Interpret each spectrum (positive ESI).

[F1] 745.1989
dominant | 487.124 [C24H23O11+],409.092 [C22H17O8+],121.029 [C7H5O2+],355.081 [C19H15O7+],385.091 [C20H17O8+],469.113 [C24H21O10+],451.101 [C24H19O9+],439.103 [C23H19O9+],367.081 [C20H15O7+],421.092 [C23H17O8+]
ID: Likely formula C35H36O18 ([M+H]+, ion C35H37O18+). Confidence 0.97. Retention time: 4.6 min.

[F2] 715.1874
intermediate | 355.082 [C19H15O7+],337.070 [C19H13O6+],121.029 [C7H5O2+],457.113 [C23H21O10+],403.081 [C23H15O7+],577.135 [C30H25O12+],439.102 [C23H19O9+]
dominant | 421.092 [C23H17O8+],523.123 [C27H23O11+],379.082 [C21H15O7+]
ID: Likely formula C34H34O17 ([M+H]+, ion C34H35O17+). Confidence 1.00. Retention time: 4.7 min.
Ranked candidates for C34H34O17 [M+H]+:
- O=C(OC1C(c2c(O)c(C3OC(CO)C(O)C(O)C3O)c(O)c3c(=O)cc(-c4ccc(O)cc4)oc23)OC(CO)C(O)C1O)c1ccc(O)cc1 (in silico): 7%
- O=C(OC1C(c2c(O)c(C3OC(CO)C(O)C(O)C3O)c3oc(-c4ccc(O)cc4)cc(=O)c3c2O)OC(CO)C(O)C1O)c1ccc(O)cc1 (in silico): 3%
- other: 90%

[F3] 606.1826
intermediate | 391.081,367.081 [C20H15O7+],144.066 [C6H10NO3+],313.070 [C17H13O6+],363.086 [C21H15O6+],116.071 [C5H10NO2+],325.071 [C18H13O6+],162.076 [C6H12NO4+]
dominant | 343.081 [C18H15O7+],409.092 [C22H17O8+]
ID: Likely formula C28H31NO14 ([M+H]+, ion C28H32NO14+). Confidence 0.99. Retention time: 4.7 min.

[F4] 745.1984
intermediate | 367.081 [C20H15O7+],337.070 [C19H13O6+],475.124 [C23H23O11+],541.134 [C27H25O12+],121.029 [C7H5O2+]
dominant | 409.092 [C22H17O8+],343.081 [C18H15O7+],313.070 [C17H13O6+],379.081 [C21H15O7+],151.039 [C8H7O3+]
ID: Likely formula C35H36O18 ([M+H]+, ion C35H37O18+). Class: Flavonoids. Confidence 0.99. Retention time: 4.6 min.

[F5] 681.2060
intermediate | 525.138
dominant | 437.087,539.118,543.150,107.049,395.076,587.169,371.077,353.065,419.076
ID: Not annotated. Retention time: 4.6 min.

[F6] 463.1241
intermediate | 301.071 [C16H13O6+],397.091 [C21H17O8+ (CH6O3 lost)],445.113 [C22H21O10+ (H2O lost)],353.102 [C20H17O6+],391.081 [C22H15O7+ (H8O4 lost)]
dominant | 313.071 [C17H13O6+],343.081 [C18H15O7+],367.081 [C20H15O7+ (C2H8O4 lost)],427.103 [C22H19O9+ (2 H2O lost)],409.092 [C22H17O8+ (3 H2O lost)]
ID: Composition C22H23O11+; not identified further. Confidence 1.00. Retention time: 4.7 min.

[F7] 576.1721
intermediate | 361.070,337.070 [C19H13O6+],144.066 [C6H10NO3+],283.060 [C16H11O5+],295.060 [C17H11O5+],162.076 [C6H12NO4+],333.074 [C20H13O5+],116.071 [C5H10NO2+]
dominant | 313.071 [C17H13O6+],379.081 [C21H15O7+]
ID: Likely formula C27H29NO13 ([M+H]+, ion C27H30NO13+). Confidence 0.96. Retention time: 4.6 min.

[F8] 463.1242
intermediate | 397.092 [C21H17O8+ (CH6O3 lost)],445.113 [C22H21O10+ (H2O lost)],391.081 [C22H15O7+ (H8O4 lost)],353.102 [C20H17O6+]
dominant | 313.071 [C17H13O6+],343.081 [C18H15O7+],301.071 [C16H13O6+],367.081 [C20H15O7+ (C2H8O4 lost)],427.102 [C22H19O9+ (2 H2O lost)],409.092 [C22H17O8+ (3 H2O lost)]
ID: Composition C22H23O11+; not identified further. Confidence 1.00. Retention time: 4.6 min.

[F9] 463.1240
intermediate | 445.112 [C22H21O10+ (H2O lost)],463.124 [precursor],379.081 [C21H15O7+ (CH8O4 lost)],391.081 [C22H15O7+ (H8O4 lost)]
dominant | 313.070 [C17H13O6+],343.081 [C18H15O7+],367.081 [C20H15O7+ (C2H8O4 lost)],427.102 [C22H19O9+ (2 H2O lost)],409.092 [C22H17O8+ (3 H2O lost)],397.092 [C21H17O8+ (CH6O3 lost)]
ID: Composition C22H23O11+; not identified further. Confidence 1.00. Retention time: 4.6 min.

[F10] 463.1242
intermediate | 427.102 [C22H19O9+ (2 H2O lost)],409.091 [C22H17O8+ (3 H2O lost)],397.092 [C21H17O8+ (CH6O3 lost)],445.112 [C22H21O10+ (H2O lost)],391.081 [C22H15O7+ (H8O4 lost)],379.081 [C21H15O7+ (CH8O4 lost)]
dominant | 301.071 [C16H13O6+],313.071 [C17H13O6+],343.081 [C18H15O7+],367.081 [C20H15O7+ (C2H8O4 lost)]
ID: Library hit: Isoscoparin; C22H22O11; [M+H]+; COc1cc(-c2cc(=O)c3c(O)c(C4OC(CO)C(O)C(O)C4O)c(O)cc3o2)ccc1O. Alternative with the same formula: Swertiajaponin (COc1cc2oc(-c3ccc(O)c(O)c3)cc(=O)c2c(O)c1C1OC(CO)C(O)C(O)C1O). Retention time: 4.7 min.

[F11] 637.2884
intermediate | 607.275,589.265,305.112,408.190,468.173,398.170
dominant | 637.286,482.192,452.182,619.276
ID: Formula C33H39F2N6O3P ([M+H]+), rings plus double bonds: 17. No structure assigned. Retention time: 4.6 min.

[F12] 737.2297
intermediate | 487.122 [C24H23O11+],433.091
dominant | 451.103 [C24H19O9+],409.092 [C22H17O8+],553.133,421.093 [C23H17O8+],385.091 [C20H17O8+],367.082 [C20H15O7+],599.175 [C30H31O13+],355.081 [C19H15O7+]
ID: Likely formula C34H40O18 ([M+H]+, ion C34H41O18+). Confidence 0.97. Retention time: 4.6 min.

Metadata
Species: Welwitschia mirabilis
Acquired on: Orbitrap Fusion
Study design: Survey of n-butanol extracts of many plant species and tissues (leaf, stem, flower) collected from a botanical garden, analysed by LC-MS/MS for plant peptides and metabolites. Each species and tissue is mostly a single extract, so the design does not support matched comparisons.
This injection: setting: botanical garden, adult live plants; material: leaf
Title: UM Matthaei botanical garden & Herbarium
